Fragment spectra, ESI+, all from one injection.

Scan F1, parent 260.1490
243.1420 <5>  242.1391 <25>(C12H20NO4+)  225.1304 <10>  224.1280 <61>(C12H18NO3+)  196.1342 <2>  157.1043 <2>  156.1021 <13>(C8H14NO2+)  141.0910 <13>(C8H13O2+)
120.0656 <19>(C4H10NO3+)  103.0573 <5>  102.0550 <100>(C4H8NO2+)  99.0811 <7>(C6H11O+)  97.1005 <2>  87.0438 <8>(C4H7O2+)  84.0443 <7>(C4H6NO+)  71.0859 <3>
69.0338 <3>
Call: C12H22NO5+; most likely C12H21NO5 as [M+H]+. No structure assigned. (p = 0.99). Eluted at 371 s.

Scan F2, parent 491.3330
268.1520 <2>  248.1756 <1>  247.1731 <12>  246.1700 <100>(C12H24NO4+)  244.1911 <2>  228.1598 <2>  226.1799 <2>  127.1120 <9>(C8H15O+)
121.0682 <2>  120.0656 <42>(C4H10NO3+)  109.1014 <1>  103.0566 <2>  102.0552 <50>(C4H8NO2+)  100.0755 <1>  87.0437 <2>  84.0445 <4>(C4H6NO+)
Call: Composition C24H47N2O8+; not identified further. (p = 0.98). Eluted at 457 s.

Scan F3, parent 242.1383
242.1388 <25>(precursor)  225.1317 <12>  224.1281 <100>(C12H18NO3+)  196.1322 <7>(C11H18NO2+)  156.1021 <24>(C8H14NO2+)  126.0546 <5>(C6H8NO2+)  87.0440 <10>(C4H7O2+)  86.0598 <2>
69.0334 <11>(C4H5O+)
Call: Composition C12H20NO4+; not identified further. (p = 1.00). Eluted at 371 s.

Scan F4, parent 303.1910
303.1917 <28>(precursor)  286.1656 <8>(C14H24NO5+)  178.0894 <9>  177.0870 <100>(C6H13N2O4+)  162.0759 <8>(C6H12NO4+)  160.0782 <6>  159.0764 <70>(C6H11N2O3+)  144.0655 <32>(C6H10NO3+)
132.0822 <5>  131.0815 <70>(C5H11N2O2+)  130.0502 <6>(C5H8NO3+)  127.1121 <13>(C8H15O+)  116.0704 <11>(C5H10NO2+)  115.0575 <5>  114.0550 <94>(C5H8NO2+)  113.0713 <10>(C5H9N2O+)
112.0393 <11>(C5H6NO2+)  98.0602 <4>  86.0600 <35>(C4H8NO+)  85.0757 <4>(C4H9N2+)  70.0651 <7>(C4H8N+)  68.0498 <14>(C4H6N+)
Call: Composition C14H27N2O5+; not identified further. Class: Carboxylic acids and derivatives. (p = 0.95). Eluted at 417 s.

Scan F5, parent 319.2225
319.2227 <96>(precursor)  301.2139 <21>  283.2024 <10>(C15H27N2O3+)  169.1226 <5>(C10H17O2+)  153.1275 <8>(C10H17O+)  149.0918 <35>(C5H13N2O3+)  135.1166 <9>(C10H15+)  132.0651 <11>(C5H10NO3+)
131.0818 <100>(C5H11N2O2+)  117.0733 <6>  116.0706 <66>(C5H10NO2+)  114.0552 <55>(C5H8NO2+)  107.0862 <5>(C8H11+)  97.0647 <9>(C6H9O+)  86.0599 <60>(C4H8NO+)  85.0761 <11>(C4H9N2+)
70.0650 <44>(C4H8N+)  69.0697 <6>(C5H9+)  68.0495 <7>(C4H6N+)
Call: C15H31N2O5+; most likely C15H30N2O5 as [M+H]+. No structure assigned. (p = 0.92). Eluted at 381 s.

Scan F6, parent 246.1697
246.1700 <7>(precursor)  128.1156 <1>  127.1117 <18>(C8H15O+)  121.0677 <3>  120.0655 <63>(C4H10NO3+)  109.1013 <3>  103.0573 <5>  102.0549 <100>(C4H8NO2+)
100.0758 <2>  87.0442 <11>(C4H7O2+)  85.0515 <2>  84.0446 <9>(C4H6NO+)
Call: Composition C12H24NO4+; not identified further. (p = 1.00). Eluted at 455 s.

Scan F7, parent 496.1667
496.1668 <100>(precursor)  479.1602 <5>  478.1571 <43>(C19H19F3N9O3+)  433.1635 <6>(C17H20FN9O4+•)  401.1508 <6>  390.1146 <3>  387.1770 <5>(C16H21N9O3+•)  385.1598 <8>
291.1456 <4>  181.0874 <3>  86.0604 <3>(C4H8NO+)  72.0805 <2>(C4H10N+)  70.0653 <4>(C4H8N+)
Call: The ion is best explained as C19H21F3N9O4+. Eluted at 373 s.

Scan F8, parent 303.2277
303.2279 <61>(precursor)  285.2168 <8>(C15H29N2O3+)  222.0437 <6>  155.1437 <4>(C10H19O+)  149.0919 <36>(C5H13N2O3+)  132.0820 <9>  132.0660 <12>(C5H10NO3+)  131.0815 <100>(C5H11N2O2+)
116.0707 <49>(C5H10NO2+)  115.0565 <4>  114.0551 <56>(C5H8NO2+)  113.0710 <4>  95.0857 <7>(C7H11+)  87.0631 <4>  86.0600 <68>(C4H8NO+)  85.1012 <5>(C6H13+)
85.0762 <14>(C4H9N2+)  83.0605 <8>(C4H7N2+)  81.0697 <4>  71.0856 <3>  70.0653 <41>(C4H8N+)  68.0499 <7>(C4H6N+)
Call: C15H31N2O4+; most likely C15H30N2O4 as [M+H]+. No structure assigned. (p = 0.99). Eluted at 457 s.

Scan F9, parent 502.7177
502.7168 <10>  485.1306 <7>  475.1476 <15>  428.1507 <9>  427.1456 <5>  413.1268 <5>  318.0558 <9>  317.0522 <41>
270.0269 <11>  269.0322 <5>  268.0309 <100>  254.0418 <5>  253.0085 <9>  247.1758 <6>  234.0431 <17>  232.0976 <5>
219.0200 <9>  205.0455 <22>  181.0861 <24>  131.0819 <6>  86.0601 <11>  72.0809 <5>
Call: No annotation. Eluted at 380 s.

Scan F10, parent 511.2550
380.1614 <13>(C21H22N3O4+)  324.0772 <5>  284.1125 <7>  283.1083 <47>(C16H15N2O3+)  256.1173 <10>  255.1134 <83>(C15H15N2O2+)  229.1546 <16>(C11H21N2O3+)  228.1216 <14>
227.1184 <100>(C14H15N2O+)  191.0287 <4>(C5H7N2O6+)  181.0872 <4>  130.0657 <18>(C9H8N+)  70.0650 <14>(C4H8N+)
Call: C27H35N4O6+; most likely C27H34N4O6 as [M+H]+. No structure assigned. (p = 0.97). Eluted at 430 s.

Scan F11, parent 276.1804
276.1815 <18>(precursor)  151.0783 <7>  150.0763 <100>(C5H12NO4+)  148.0598 <3>  134.0813 <7>(C5H12NO3+)  132.0664 <13>(C5H10NO3+)  130.0504 <5>(C5H8NO3+)  127.1120 <14>(C8H15O+)
117.0554 <3>  116.0703 <4>  115.0400 <4>  114.0548 <2>  112.0397 <2>  109.1011 <2>  104.0710 <17>(C4H10NO2+)  102.0552 <10>(C4H8NO2+)
101.0603 <5>(C5H9O2+)  99.0446 <2>  87.0441 <3>  86.0603 <14>(C4H8NO+)  71.0489 <12>(C4H7O+)  69.0340 <3>
Call: Ion formula probably C13H26NO5+. (p = 0.82). Eluted at 422 s.

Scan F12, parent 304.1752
304.1747 <11>(precursor)  287.1674 <4>  286.1640 <22>(C14H24NO5+)  163.0775 <2>  162.0759 <20>(C6H12NO4+)  145.0674 <7>  144.0650 <100>(C6H10NO3+)  130.0496 <11>(C5H8NO3+)
129.0547 <4>(C6H9O3+)  125.0958 <6>(C8H13O+)  113.0428 <3>  112.0389 <45>(C5H6NO2+)  102.0547 <3>  97.1008 <5>(C7H13+)  97.0283 <2>  86.0600 <1>
84.0443 <4>  83.0854 <3>  81.0702 <2>  79.0537 <1>  69.0339 <1>
Call: Composition C14H26NO6+; not identified further. (p = 0.99). Eluted at 411 s.

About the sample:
Organism: Burkholderia cenocepacia
MS platform: impact II
Medium: M9 minimal medium
Method: positive mode, impact II
Extract: C18 SPE
Genotype: hmgA mutant (pyomelanin-producing)
Strain: K56-2
Title: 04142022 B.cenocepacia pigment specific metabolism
